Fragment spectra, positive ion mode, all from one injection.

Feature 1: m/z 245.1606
over 50%: 84.081 [C5H10N+]	245.161 [precursor] | 10 to 50%: 70.066 [C4H8N+]	72.081 [C4H10N+]	115.087 [C5H11N2O+]	129.102 [C6H13N2O+]	147.113 [C6H15N2O2+]	157.097 [C7H13N2O2+]	158.081 [C7H12NO3+]	175.107 [C7H15N2O3+]
Ion formula C10H21N4O3+; adduct and structure open. Another ion of the same compound would help confirm this. Retention time: 0.3 min.

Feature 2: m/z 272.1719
over 50%: 70.066 [C4H8N+]	175.119 [C6H15N4O2+]	272.171 [precursor] | 10 to 50%: 72.081 [C4H10N+]	84.081 [C5H10N+]	86.097 [C5H12N+]	116.071 [C5H10NO2+]	129.102 [C6H13N2O+]	159.076 [C6H11N2O3+]	173.092 [C7H13N2O3+]
Ion C11H22N5O3+, likely [M+H]+ of C11H21N5O3; structure open. Retention time: 0.4 min.
Possible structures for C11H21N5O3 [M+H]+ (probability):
NC(N)=NCCCC(N)C(=O)N1CCCC1C(=O)O: 0.08
Prolylarginine, N=C(N)NCCCC(NC(=O)C1CCCN1)C(=O)O: 0.04
not listed: 0.88

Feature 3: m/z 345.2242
over 50%: 72.081 [C4H10N+]	86.097 [C5H12N+]	345.225 [precursor] | 10 to 50%: 70.066 [C4H8N+]	84.081 [C5H10N+]	129.103 [C6H13N2O+]	143.118 [C7H15N2O+]	171.149 [C9H19N2O+]	175.119 [C6H15N4O2+]	232.141 [C8H18N5O3+]
Ion C14H29N6O4+, likely [M+H]+ of C14H28N6O4; structure open. Retention time: 0.4 min.

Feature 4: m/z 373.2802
over 50%: 86.097 [C5H12N+]	147.113 [C6H15N2O2+] | 10 to 50%: 70.066 [C4H8N+]	84.081 [C5H10N+]	129.102 [C6H13N2O+]	130.086 [C6H12NO2+]	199.180 [C11H23N2O+]	260.197 [C12H26N3O3+]	373.283 [precursor] | up to 10%: 72.081 [C4H10N+]
[M+H]+ of isoleucylisoleucyllysine (C18H36N4O4); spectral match. CCC(C)C(N)C(=O)NC(C(=O)NC(CCCCN)C(=O)O)C(C)CC Stereochemistry is not determined. Compound class: Organic Polymers / Polypeptides. Retention time: 0.5 min.

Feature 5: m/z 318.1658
over 50%: 86.097 [C5H12N+] | 10 to 50%: 70.066 [C4H8N+]	72.081 [C4H10N+]	84.045 [C4H6NO+]	84.081 [C5H10N+]	129.102 [C6H13N2O+]	130.086 [C6H12NO2+]	143.118 [C7H15N2O+]	147.113 [C6H15N2O2+]	185.165 [C10H21N2O+]
Ion C13H24N3O6+, likely [M+H]+ of C13H23N3O6; structure open. Class: Polypeptides. Retention time: 0.5 min.

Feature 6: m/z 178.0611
over 50%: 160.051 [C8H6N3O+]	178.061 [precursor] | 10 to 50%: 58.066	93.045 [C5H5N2+]	108.056 [C5H6N3+]	119.049	134.071 [C7H8N3+]	137.060	150.066 [C7H8N3O+]	172.943
Ion formula C8H8N3O2+; adduct and structure open. Retention time: 0.6 min.

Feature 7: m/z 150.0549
over 50%: 150.055 [precursor] | 10 to 50%: 122.060 [C7H8NO+] | up to 10%: 79.055 [C6H7+]	95.050 [C6H7O+]	96.045 [C5H6NO+]	99.004	103.055	107.049 [C7H7O+]	122.020	133.028 [C8H5O2+]
Ion formula C8H8NO2+; adduct and structure open. Retention time: 0.6 min.

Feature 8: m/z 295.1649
over 50%: 136.076 [C8H10NO+] | 10 to 50%: 86.097 [C5H12N+]	120.081 [C8H10N+]	166.087 [C9H12NO2+] | up to 10%: 84.045 [C4H6NO+]
Tentative: H-Tyr-Leu-OH (C15H22N2O4, [M+H]+), CC(C)CC(NC(=O)C(N)Cc1ccc(O)cc1)C(=O)O, or a close isomer. (Organic acids and derivatives / Carboxylic acids and derivatives). Retention time: 1.4 min.

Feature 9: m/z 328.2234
over 50%: 136.076 [C8H10NO+] | 10 to 50%: 70.066 [C4H8N+]	72.082 [C4H10N+]	229.154 [C11H21N2O3+] | up to 10%: 116.071 [C5H10NO2+]	119.049 [C8H7O+]	120.081 [C8H10N+]	166.086 [C9H12NO2+]	169.134 [C9H17N2O+]	197.129 [C10H17N2O2+]
Ion C16H30N3O4+, likely [M+H]+ of C16H29N3O4; structure open. Retention time: 2.3 min.
Possible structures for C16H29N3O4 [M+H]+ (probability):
Diprotin B, CC(C)CC(NC(=O)C1CCCN1C(=O)C(N)C(C)C)C(=O)O: 0.31
CCC(C)C(NC(=O)C1CCCN1C(=O)C(N)C(C)C)C(=O)O: 0.10
not listed: 0.59

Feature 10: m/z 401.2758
over 50%: 72.081 [C4H10N+] | 10 to 50%: 86.097 [C5H12N+]	143.118 [C7H15N2O+]	171.113 [C8H15N2O2+]	231.171 [C11H23N2O3+] | up to 10%: 70.066 [C4H8N+]	136.076 [C8H10NO+]	185.167	225.160 [C12H21N2O2+]	270.181 [C13H24N3O3+]
Ion C19H37N4O5+, likely [M+H]+ of C19H36N4O5; structure open. Retention time: 2.7 min.
Possible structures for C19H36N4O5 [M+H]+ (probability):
CC(C)CC(NC(=O)C(NC(=O)C(C)NC(=O)C(N)C(C)C)C(C)C)C(=O)O (in silico): 0.14
CCC(C)C(NC(=O)C(NC(=O)C(C)NC(=O)C(N)C(C)C)C(C)C)C(=O)O: 0.11
not listed: 0.75

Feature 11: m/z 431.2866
over 50%: 72.081 [C4H10N+]	86.097 [C5H12N+] | 10 to 50%: 70.066 [C4H8N+]	120.081 [C8H10N+]	173.129 [C8H17N2O2+]	201.123 [C9H17N2O3+]	231.171 [C11H23N2O3+] | up to 10%: 101.071 [C4H9N2O+]	129.102 [C6H13N2O+]	187.072 [C7H11N2O4+]
Ion C20H39N4O6+, likely [M+H]+ of C20H38N4O6; structure open. Retention time: 2.8 min.

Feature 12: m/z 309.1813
over 50%: 136.076 [C8H10NO+] | 10 to 50%: 83.086	86.097 [C5H12N+]	126.092	146.118 [C7H16NO2+] | up to 10%: 70.066 [C4H8N+]	84.081 [C5H10N+]	119.049 [C8H7O+]	120.081 [C8H10N+]	177.055
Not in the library, but it fragments like H-Tyr-Leu-OH (CC(C)CC(NC(=O)C(N)Cc1ccc(O)cc1)C(=O)O) offset by +14.0157 = +CH2. Likely C16H24N2O4, observed as [M+H]+. The formula is firmer than the structure. Retention time: 2.9 min.

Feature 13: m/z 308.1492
over 50%: 83.086 [C6H11+]	126.092 [C7H12NO+] | 10 to 50%: 55.055 [C4H7+]	86.097 [C5H12N+]	136.076 [C8H10NO+]	140.107 [C8H14NO+]	165.054 [C9H9O3+]	245.118 [C15H17O3+]	263.128 [C15H19O4+]	290.139 [C16H20NO4+]
Ion formula C16H22NO5+; adduct and structure open. Retention time: 2.9 min.

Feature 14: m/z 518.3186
over 50%: 72.081 [C4H10N+] | 10 to 50%: 74.061 [C3H8NO+]	86.097 [C5H12N+]	159.113 [C7H15N2O2+]	187.108 [C8H15N2O3+]	201.123 [C9H17N2O3+]	233.149 [C10H21N2O4+]	268.165 [C13H22N3O3+] | up to 10%: 128.108 [C7H14NO+]	387.227
Ion C23H44N5O8+, likely [M+H]+ of C23H43N5O8; structure open. Class: Carboxylic acids and derivatives. Retention time: 2.9 min.

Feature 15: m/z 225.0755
over 50%: 179.070 [C10H11O3+] | 10 to 50%: 137.060 [C8H9O2+]	151.076 [C9H11O2+]	165.055 [C9H9O3+]	180.074	225.075 [precursor] | up to 10%: 66.025	91.055 [C7H7+]	125.060 [C7H9O2+]	179.197
Ion C11H13O5+, likely [M+H]+ of C11H12O5; structure open. Retention time: 3.2 min.

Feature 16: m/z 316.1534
over 50%: 121.065 [C8H9O+] | 10 to 50%: 137.060 [C8H9O2+]	138.092 [C8H12NO+] | up to 10%: 105.071 [C8H9+]	144.912	148.076 [C9H10NO+]	253.197	299.200
Ion C18H22NO4+, likely [M+H]+ of C18H21NO4; structure open. Retention time: 3.4 min.
Possible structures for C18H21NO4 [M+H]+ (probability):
n-dihydroferuloyltyramine, COc1cc(CCC(=O)NCCc2ccc(O)cc2)ccc1O: 0.46
not listed: 0.54

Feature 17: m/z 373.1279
over 50%: 137.060 [C8H9O2+]	327.123 [C19H19O5+] | 10 to 50%: 191.071 [C11H11O3+]	203.071 [C12H11O3+]	219.065 [C12H11O4+]	295.098 [C18H15O4+]	337.108 [C20H17O5+]	355.117 [C20H19O6+] | up to 10%: 309.113 [C19H17O4+]	339.126
Ion C20H21O7+, likely [M+H]+ of C20H20O7; structure open. Retention time: 3.5 min.

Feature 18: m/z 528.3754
over 50%: 86.097 [C5H12N+]	199.180 [C11H23N2O+]	227.175 [C12H23N2O2+] | 10 to 50%: 72.082 [C4H10N+]	132.102 [C6H14NO2+]	143.118 [C7H15N2O+]	171.113 [C8H15N2O2+]	203.140 [C9H19N2O3+]	326.244 [C17H32N3O3+] | up to 10%: 70.066 [C4H8N+]
Ion C26H50N5O6+, likely [M+H]+ of C26H49N5O6; structure open. Retention time: 3.5 min.

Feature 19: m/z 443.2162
over 50%: 177.055 [C10H9O3+] | 10 to 50%: 145.028 [C9H5O2+]	267.171 [C14H23N2O3+] | up to 10%: 72.082 [C4H10N+]	81.070 [C6H9+]	109.102 [C8H13+]	137.060 [C8H9O2+]	178.058	250.143 [C14H20NO3+]	270.277
Ion formula C24H31N2O6+; adduct and structure open. Class: Cinnamic acids and derivatives. Retention time: 3.6 min.

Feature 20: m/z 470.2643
over 50%: 345.181 [C19H25N2O4+]	470.265 [precursor] | 10 to 50%: 83.086 [C6H11+]	126.092 [C7H12NO+]	166.086 [C9H12NO2+] | up to 10%: 55.055 [C4H7+]	178.085	180.102 [C10H14NO2+]	285.160 [C17H21N2O2+]	346.185
Ion formula C26H36N3O5+; adduct and structure open. May be an in-source fragment. Retention time: 3.6 min.

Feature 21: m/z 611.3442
over 50%: 344.173 [C19H24N2O4+•]	468.250 [C26H34N3O5+] | 10 to 50%: 180.102 [C10H14NO2+]	285.160 [C17H21N2O2+]	301.155 [C17H21N2O3+]	303.170 [C17H23N2O3+]	343.165 [C19H23N2O4+]	345.176	469.254	593.333 [C33H45N4O6+]
Ion C33H47N4O7+, likely [M+H]+ of C33H46N4O7; structure open. Class: Tetrapyrroles and derivatives. Retention time: 3.7 min.

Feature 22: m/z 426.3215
over 50%: 355.263 [C24H35O2+] | 10 to 50%: 81.071 [C6H9+]	95.086 [C7H11+]	109.102 [C8H13+]	119.086 [C9H11+]	159.117 [C12H15+]	161.132 [C12H17+]	185.133 [C14H17+]	356.268	373.274 [C24H37O3+]
Ion C24H44NO5+, likely [M+NH4]+ of C24H40O5; structure open. Class: Steroids and steroid derivatives. Retention time: 4.3 min.

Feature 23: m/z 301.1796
over 50%: 165.091 [C10H13O2+] | 10 to 50%: 149.096 [C10H13O+]	203.107 [C13H15O2+]	283.170 [C19H23O2+]	301.181 [precursor] | up to 10%: 93.071 [C7H9+]	95.086 [C7H11+]	109.102 [C8H13+]	166.095	261.705
Formula only (level 4): ion C19H25O3+; adduct uncertain. Retention time: 4.9 min.

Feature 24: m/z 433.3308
over 50%: 415.321 [C27H43O3+]	433.332 [precursor] | 10 to 50%: 81.071 [C6H9+]	95.086 [C7H11+]	107.086 [C8H11+]	109.102 [C8H13+]	121.102 [C9H13+]	175.112 [C12H15O+]	397.311 [C27H41O2+]	416.325
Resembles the [M+H]+ spectrum of a known compound (CC(CCC(=O)O)C1CCC2C3CC(=O)C4CC(O)CCC4(C)C3CCC12C, m/z 391.2843); the precursor differs by +C3H6. Ion C27H45O4+, neutral C27H44O4. The scaffold is a hypothesis. Retention time: 5.0 min.

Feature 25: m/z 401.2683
over 50%: 401.267 [precursor] | 10 to 50%: 95.086 [C7H11+]	135.117 [C10H15+]	147.117 [C11H15+] | up to 10%: 81.071 [C6H9+]	109.102 [C8H13+]	121.102 [C9H13+]	149.133 [C11H17+]	159.117 [C12H15+]	383.333
Ion formula C25H37O4+; adduct and structure open. Retention time: 5.4 min.
Possible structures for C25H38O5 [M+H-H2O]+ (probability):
5-Alpha-Pregnane-3-Beta-Ol-Hemisuccinate, CC(=O)C1CCC2C3CCC4CC(OC(=O)CCC(=O)O)CCC4(C)C3CCC12C: 0.15
not listed: 0.85

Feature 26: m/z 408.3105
over 50%: 355.263 [C24H35O2+] | 10 to 50%: 149.096 [C10H13O+]	373.273 [C24H37O3+] | up to 10%: 89.942	109.101 [C8H13+]	121.102 [C9H13+]	159.117 [C12H15+]	185.133 [C14H17+]	356.266	374.276
Ion formula C24H42NO4+; adduct and structure open. Class: Steroids and steroid derivatives. Retention time: 5.5 min.

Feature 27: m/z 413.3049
over 50%: 395.294 [C27H39O2+] | 10 to 50%: 95.086 [C7H11+]	107.086 [C8H11+]	109.102 [C8H13+]	133.101 [C10H13+]	135.117 [C10H15+]	145.101 [C11H13+]	147.117 [C11H15+]	396.300	413.305 [precursor]
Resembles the [M+H-2H2O]+ spectrum of trihydroxycholestanoic acid (CC(CCCC(C)C1CCC2C3C(O)CC4CC(O)CCC4(C)C3CC(O)C12C)C(=O)O, m/z 415.3207); the precursor differs by -H2. Ion formula C27H41O3+. The link is tentative. Retention time: 5.7 min.

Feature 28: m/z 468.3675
over 50%: 397.310 [C27H41O2+] | 10 to 50%: 398.315	415.320 [C27H43O3+] | up to 10%: 81.071 [C6H9+]	145.101 [C11H13+]	159.117 [C12H15+]	213.164 [C16H21+]	289.217	379.301 [C27H39O+]	416.323
Formula C27H46O5, ion [M+NH4]+. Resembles trihydroxycholestanoic acid (C12(C)CCC(O)CC1CC(O)C1C2CC(O)C2(C)C(C(C)CCCC(C)C(=O)O)CCC12) but not peak for peak; possibly an isomer. (Lipids and lipid-like molecules / Steroids and steroid derivatives). Retention time: 5.8 min.

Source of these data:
Sample origin: Rattus norvegicus
Instrument: Q Exactive
Sample metadata: latitude and longitude as deposited: 42.06 N, 87.67 W; extract: methanol-water methanol-water (1:1); strain: Sprague Dawley; material: feces; time: time point 4; method: C18 reverse phase, positive mode, Q Exactive; treatment: control diet; sleep: sleep deprivation
Data set: ONR Primary - Stool and Plasma
MassIVE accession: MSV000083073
